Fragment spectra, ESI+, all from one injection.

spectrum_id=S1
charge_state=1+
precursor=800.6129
800.6149;100 (precursor), 762.5955;37 (C42H85NO8P+ (loss of C3H2)), 184.0732;26 (C5H15NO4P+), 790.6109;25, 185.0751;1, 186.0776;1,
790.5073;1, 746.6002;1
ID: Tentative composition C45H87NO8P+. Likely class: Glycerophospholipids. Retention 7.4 min.

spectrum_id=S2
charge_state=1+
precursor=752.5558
752.5546;100 (precursor), 361.2737;46 (C23H37O3+), 392.2922;27, 611.5381;16 (C41H71O3+), 484.2811;4 (C25H43NO6P+), 307.2992;2 (C21H39O+),
149.0230;2, 734.5450;2, 294.3151;2, 203.1786;2, 269.2258;1, 466.3275;1,
750.1472;1
ID: [M+H]+ of PE O-38:5, C43H78NO7P. Retention 7.4 min.

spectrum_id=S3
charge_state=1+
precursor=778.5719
778.5720;100 (precursor), 579.5322;56 (C37H71O4+), 387.2882;33 (C25H39O3+), 637.5523;15, 720.5555;15, 392.2908;13 (C20H43NO4P+),
361.2725;3 (C23H37O3+), 184.0725;2, 510.2968;2, 418.3051;2, 389.3030;1, 307.2977;1,
760.5602;1
ID: C45H81NO7P+; most likely C45H80NO7P as [M+H]+. No structure assigned. Likely class: Glycerophospholipids. Retention 7.4 min.

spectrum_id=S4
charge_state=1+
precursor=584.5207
549.4868;100 (C35H65O4+ (loss of H2O + NH3)), 313.2725;33 (C19H37O3+), 311.2576;26 (C19H35O3+), 584.5228;23 (precursor), 285.2417;17 (C17H33O3+), 339.2888;17 (C21H39O3+),
567.4981;5 (C35H67O5+ (loss of NH3))
ID: Level 3: DG 32:1 | C35H66O5 | [M+NH4]+. Retention 7.5 min.

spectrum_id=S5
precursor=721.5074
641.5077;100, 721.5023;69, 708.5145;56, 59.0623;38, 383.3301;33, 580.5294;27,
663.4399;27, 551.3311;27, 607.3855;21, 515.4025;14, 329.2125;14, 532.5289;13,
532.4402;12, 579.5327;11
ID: No annotation. Retention 7.8 min.

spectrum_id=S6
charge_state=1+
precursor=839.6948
839.6923;100 (precursor), 617.5086;32, 184.0730;23 (C5H15NO4P+), 780.6005;2, 821.6866;1, 185.0756;1
ID: [M+H]+ of SM 44:3;O2, C49H95N2O6P (rule-based lipid annotation). Retention 8.1 min.

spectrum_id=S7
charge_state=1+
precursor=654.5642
654.5649;100 (precursor), 381.2993;58 (C23H41O4+), 549.4863;51 (C35H65O4+), 383.3146;37 (C23H43O4+), 579.5333;34 (C37H71O4+ (loss of C2H5NO2)), 355.2843;12 (C21H39O4+),
409.3313;11 (C25H45O4+), 628.5492;9 (C37H74NO6+ (loss of C2H2)), 550.6259;8, 614.5688;6, 341.3048;6 (C21H41O3+), 313.2729;5 (C19H37O3+),
636.6267;5, 619.5625;5
ID: triacylglycerol; TG 36:1; C39H72O6; [M+NH4]+. Retention 8.4 min.

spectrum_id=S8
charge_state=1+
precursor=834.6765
834.6756;100 (precursor), 654.5641;29, 549.4847;18, 381.2993;15, 383.3146;9, 654.6338;5 (C45H82O2+•),
579.5341;4, 409.3312;3, 355.2828;2, 636.6241;2 (C41H82NO3+), 619.5637;2, 361.2728;1,
521.4580;1 (C33H61O4+), 628.5545;1
ID: [M+Na]+ of HexCer 42:1;O2, C48H93NO8. Another ion of the same compound would help confirm this. Retention 8.4 min.

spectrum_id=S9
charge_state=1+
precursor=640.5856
605.5475;100 (C39H73O4+ (loss of H2O + NH3)), 341.3040;37 (C21H41O3+), 339.2882;33 (C21H39O3+), 640.5846;28 (precursor), 478.3861;7, 623.5602;4 (C39H75O5+ (loss of NH3))
ID: Level 3: DG 18:0_18:1 | C39H74O5 | [M+NH4]+. Retention 8.5 min.

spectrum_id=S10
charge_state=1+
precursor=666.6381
630.6154;100 (C42H80NO2+ (loss of 2 H2O)), 264.2674;44 (C18H34N+), 648.6247;22 (C42H82NO3+ (loss of H2O)), 666.6362;16 (precursor), 612.6045;10, 282.2775;6 (C18H36NO+),
311.2931;5 (C20H39O2+), 605.5486;4, 252.2681;4, 631.5645;3, 600.6038;2
ID: The ion is C42H84NO4+. Likely class: Sphingolipids. Retention 8.5 min.

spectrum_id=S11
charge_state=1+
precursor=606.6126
606.6147;100 (precursor), 266.2834;28 (C18H36N+), 588.6049;26 (C40H78NO+ (loss of H2O)), 340.3561;10 (C22H46NO+), 284.2945;5 (C18H38NO+), 526.4261;1,
550.3412;1, 589.5912;1, 509.4051;1
ID: The ion is C40H80NO2+. Likely class: Sphingolipids. Retention 8.7 min.

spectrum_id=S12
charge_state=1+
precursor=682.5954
682.5967;100 (precursor), 409.3312;56 (C25H45O4+), 577.5178;31 (C37H69O4+), 383.3150;23 (C23H43O4+), 549.4865;17 (C35H65O4+), 661.5359;15,
632.6324;12, 411.3460;9 (C25H47O4+), 650.6419;3, 264.2681;2, 437.3604;2, 369.3493;2,
661.6220;2, 265.2515;1
ID: [M+NH4]+ of TG 38:1, C41H76O6 (rule-based lipid annotation). Retention 8.9 min.

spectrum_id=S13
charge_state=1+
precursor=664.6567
634.6469;100 (C42H84NO2+ (loss of CH2O)), 646.6474;98 (C43H84NO2+ (loss of H2O)), 369.3503;57, 278.2843;33 (C19H36N+), 616.6373;31 (C42H82NO+ (loss of CH4O2)), 664.6581;26 (precursor),
266.2828;23 (C18H36N+), 264.2679;20 (C18H34N+), 628.6375;10 (C43H82NO+ (loss of 2 H2O)), 368.3876;9 (C24H50NO+), 367.3348;9, 645.5626;6,
662.5869;5, 644.6290;5
ID: The ion is C43H86NO3+. Likely class: Sphingolipids. Retention 9.0 min.

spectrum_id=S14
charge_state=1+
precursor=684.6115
684.6123;100 (precursor), 369.3515;87 (C27H45+), 411.3473;83 (C25H47O4+), 671.5754;53, 551.5031;37 (C35H67O4+), 640.6259;24 (C40H82NO4+ (loss of CO2)),
579.5339;8 (C37H71O4+), 383.3146;7 (C23H43O4+), 439.3763;7 (C27H51O4+), 664.6432;6, 646.6461;4, 303.2306;4 (C20H31O2+),
367.3368;4 (C27H43+), 523.4707;4 (C33H63O4+)
ID: The ion is C41H82NO6+. Likely class: Glycerolipids. Retention 9.2 min.

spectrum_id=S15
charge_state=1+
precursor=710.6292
710.6277;100 (precursor), 437.3615;48 (C27H49O4+), 577.5176;41 (C37H69O4+), 411.3462;25 (C25H47O4+), 703.6928;18, 680.6176;10 (C42H82NO5+ (loss of CH2O)),
688.5695;8, 369.3505;7 (C27H45+), 687.5636;6, 549.4848;4 (C35H65O4+), 439.3754;3 (C27H51O4+), 703.5566;3,
465.3923;2 (C29H53O4+), 523.4703;2 (C33H63O4+)
ID: The ion is C43H84NO6+. Likely class: Glycerolipids. Retention 9.3 min.

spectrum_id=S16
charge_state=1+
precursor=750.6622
750.6638;100 (precursor), 687.5654;58, 680.6178;33 (C42H82NO5+ (loss of C4H6O)), 575.5013;14 (C37H67O4+), 477.3916;12 (C30H53O4+), 453.3927;10 (C28H53O4+),
88.1127;9 (C5H14N+), 703.6928;8, 703.5601;8, 716.5876;5, 716.6893;5, 479.4086;3 (C30H55O4+),
491.4076;2, 451.3771;2
ID: The ion is best explained as C46H88NO6+. Retention 9.4 min.

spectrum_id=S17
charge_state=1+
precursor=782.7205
551.5012;100 (C35H67O4+), 523.4693;85 (C33H63O4+), 184.0728;40 (C9H12O4+•), 88.1128;17 (C5H14N+), 723.4888;10, 599.4961;6,
765.6577;6, 509.4200;5, 577.5148;2, 495.4378;2
ID: The ion is best explained as C48H96NO6+. Retention 9.5 min.

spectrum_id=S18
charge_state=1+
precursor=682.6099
369.3488;100 (C27H45+), 130.1588;73, 682.6122;28 (precursor), 297.2395;22, 259.2426;7 (C19H31+), 147.1157;6 (C11H15+),
665.5891;6 (C45H77O3+ (loss of NH3)), 243.2120;5 (C18H27+), 135.1155;5, 279.2306;4, 261.2298;3, 149.1328;3,
229.1943;3, 175.1462;3
ID: The ion is C45H80NO3+. Likely class: Steroids and steroid derivatives. Retention 9.7 min.

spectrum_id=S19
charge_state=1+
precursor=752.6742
752.6736;100 (precursor), 369.3499;37 (C27H45+), 479.4081;29 (C30H55O4+), 577.5146;19 (C37H69O4+), 453.3905;15 (C28H53O4+), 682.6078;7,
481.4208;5, 493.4236;5 (C31H57O4+), 297.2416;4 (C18H33O3+), 563.4980;4, 551.5002;4 (C35H67O4+), 507.4393;4 (C32H59O4+),
665.5795;3, 537.4856;3 (C34H65O4+)
ID: [M+NH4]+ of TG 43:1, C46H86O6 (rule-based lipid annotation). Retention 9.7 min.

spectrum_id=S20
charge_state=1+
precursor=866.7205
866.7186;100 (precursor), 821.6581;12, 547.4698;12 (C35H63O4+), 593.5101;8 (C37H69O5+), 828.7000;8, 849.6917;6 (C55H93O6+ (loss of NH3)),
545.4537;5 (C35H61O4+), 571.4693;4 (C37H63O4+), 621.4831;3 (C41H65O4+), 551.5002;3 (C35H67O4+), 595.4689;3 (C39H63O4+), 569.4522;3 (C37H61O4+),
573.4841;2 (C37H65O4+), 285.2225;2 (C20H29O+)
ID: triacylglycerol; TG 52:7; C55H92O6; [M+NH4]+. Retention 9.7 min.

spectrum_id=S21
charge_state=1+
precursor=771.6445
771.6434;100 (precursor), 493.4243;15, 521.4546;12, 549.4861;9, 495.4389;8, 766.6883;6,
467.4074;5, 577.5171;5, 523.4692;3, 515.4041;1 (C31H56NaO4+), 769.1744;1, 543.4378;1
ID: Tentative composition C47H88NaO6+. Retention 9.8 min.

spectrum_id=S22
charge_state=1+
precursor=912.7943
847.6733;100, 883.7419;77, 601.5159;34 (C39H69O4+), 836.7610;16 (C56H100O4+•), 603.5336;10 (C39H71O4+), 577.5148;9 (C37H69O4+),
895.7319;9, 88.1131;7 (C5H14N+), 625.5137;4, 771.6433;3, 613.4797;2, 575.5013;2
ID: triacylglycerol; TG 55:5; C58H102O6; [M+NH4]+. Only the total of carbons and double bonds is known. Retention 9.8 min.

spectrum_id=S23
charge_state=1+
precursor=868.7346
868.7333;100 (precursor), 573.4863;18 (C37H65O4+), 851.7093;12 (C55H95O6+ (loss of NH3)), 597.4858;9 (C39H65O4+), 571.4707;8 (C37H63O4+), 595.4705;7 (C39H63O4+),
547.4704;6 (C35H63O4+), 830.7180;6 (C52H96NO6+ (loss of C3H2)), 575.5013;5 (C37H67O4+), 850.6878;4, 824.6761;3 (C52H90NO6+ (loss of C3H8)), 797.6559;2 (C50H87NO6+•),
623.5015;2 (C41H67O4+), 850.7745;2
ID: The ion is C55H98NO6+. Likely class: Glycerolipids. Retention 9.9 min.

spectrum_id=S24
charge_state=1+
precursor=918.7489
918.7503;100 (precursor), 868.7349;15 (C55H98NO6+ (loss of C4H2)), 597.4861;13 (C39H65O4+), 909.7568;6, 599.5010;6 (C39H67O4+), 573.4858;6 (C37H65O4+),
901.7234;5 (C59H97O6+ (loss of NH3)), 623.5001;4 (C41H67O4+), 621.4852;3 (C41H65O4+), 851.7052;3, 571.4689;2 (C37H63O4+), 595.4691;2 (C39H63O4+),
625.5126;1, 337.2726;1 (C21H37O3+)
ID: The ion is C59H100NO6+. Likely class: Glycerolipids. Retention 9.9 min.

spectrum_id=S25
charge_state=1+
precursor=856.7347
856.7335;100 (precursor), 547.4690;25 (C35H63O4+), 599.5002;19 (C39H67O4+), 573.4845;18 (C37H65O4+), 571.4673;11, 549.4844;11 (C35H65O4+),
535.4692;7 (C34H63O4+), 844.7343;7, 561.4839;6 (C36H65O4+), 839.7076;6 (C54H95O6+ (loss of NH3)), 545.4536;5 (C35H61O4+), 597.4849;5 (C39H65O4+),
827.7065;4 (C53H95O6+ (loss of CH3N)), 575.4998;4 (C37H67O4+)
ID: The ion is C54H98NO6+. Likely class: Glycerolipids. Retention 10.0 min.

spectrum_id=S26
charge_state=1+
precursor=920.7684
920.7643;100 (precursor), 894.7508;18 (C57H100NO6+ (loss of C2H2)), 599.5009;13 (C39H67O4+), 601.5164;7 (C39H69O4+), 575.5011;7 (C37H67O4+), 903.7394;7 (C59H99O6+ (loss of NH3)),
623.5013;6 (C41H67O4+), 621.4854;6 (C41H65O4+), 549.4848;4 (C35H65O4+), 573.4858;4 (C37H65O4+), 625.5164;4 (C41H69O4+), 597.4841;2 (C39H65O4+),
877.7198;2 (C56H95NO6+•), 647.4999;2 (C43H67O4+)
ID: The ion is C59H102NO6+. Likely class: Glycerolipids. Retention 10.1 min.

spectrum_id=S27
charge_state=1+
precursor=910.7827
577.5170;100 (C37H69O4+), 625.5161;44 (C41H69O4+), 599.5002;36 (C39H67O4+), 910.7804;31 (precursor), 898.7811;29, 601.5140;23,
881.7571;12 (C57H101O6+ (loss of CH3N)), 575.4998;12 (C37H67O4+), 313.2723;8 (C19H37O3+), 339.2880;8 (C21H39O3+), 551.4993;7 (C35H67O4+), 603.5333;6 (C39H71O4+),
287.2363;4 (C20H31O+), 892.8436;4
ID: The ion is C58H104NO6+. Likely class: Glycerolipids. Retention 10.4 min.

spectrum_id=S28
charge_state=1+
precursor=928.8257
928.8273;100 (precursor), 890.8113;19 (C56H108NO6+ (loss of C3H2)), 627.5305;10 (C41H71O4+), 605.5460;10 (C39H73O4+), 629.5458;9 (C41H73O4+), 591.5294;8,
603.5300;7 (C39H71O4+), 911.7996;6 (C59H107O6+ (loss of NH3)), 607.5615;5 (C39H75O4+), 655.5601;4, 577.5148;3 (C37H69O4+), 631.5615;3 (C41H75O4+),
617.5462;2 (C40H73O4+), 579.5316;2 (C37H71O4+)
ID: The ion is C59H110NO6+. Likely class: Glycerolipids. Retention 10.8 min.

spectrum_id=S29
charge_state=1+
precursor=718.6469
369.3504;100 (C27H45+), 370.3540;54, 694.6400;37, 371.3573;33, 718.6445;25 (precursor), 579.5331;18 (C40H69NO+•),
397.3814;14 (C29H49+), 161.1318;4, 694.5330;3, 147.1159;3, 175.1466;3, 243.2103;2,
135.1157;2
ID: [M+NH4]+ of CE 22:4, C49H80O2 (rule-based lipid annotation). Retention 10.9 min.

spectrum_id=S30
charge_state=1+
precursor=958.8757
958.8750;100 (precursor), 932.8583;29 (C59H114NO6+ (loss of C2H2)), 659.5934;19 (C43H79O4+), 661.6075;15, 685.6089;9 (C45H81O4+), 601.5163;8 (C39H69O4+),
575.4995;8 (C37H67O4+), 603.5310;5 (C39H71O4+), 633.5784;5 (C41H77O4+), 577.5154;3 (C37H69O4+), 635.5921;3, 941.8482;3 (C61H113O6+ (loss of NH3)),
631.5609;2, 687.6254;2 (C45H83O4+)
ID: The ion is C61H116NO6+. Likely class: Glycerolipids. Retention 11.2 min.

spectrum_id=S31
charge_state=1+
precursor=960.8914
960.8898;100 (precursor), 687.6246;16 (C45H83O4+), 661.6089;12 (C43H81O4+), 575.4995;11 (C37H67O4+), 663.6243;11 (C43H83O4+), 603.5309;6 (C39H71O4+),
577.5149;5 (C37H69O4+), 822.7494;5 (C51H100NO6+), 659.5927;3 (C43H79O4+), 549.4847;3 (C35H65O4+), 689.6400;2 (C45H85O4+), 551.5001;1 (C35H67O4+),
943.8608;1, 523.4674;1
ID: The ion is C61H118NO6+. Likely class: Glycerolipids. Retention 11.4 min.

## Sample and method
Organism or sample type: Homo sapiens
Study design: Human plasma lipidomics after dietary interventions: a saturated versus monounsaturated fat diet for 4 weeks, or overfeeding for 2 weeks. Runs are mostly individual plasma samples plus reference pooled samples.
Material: plasma
Dataset: Metabolomics Workbench ST000668 - GNPS - Diet manipulation on the lipidome
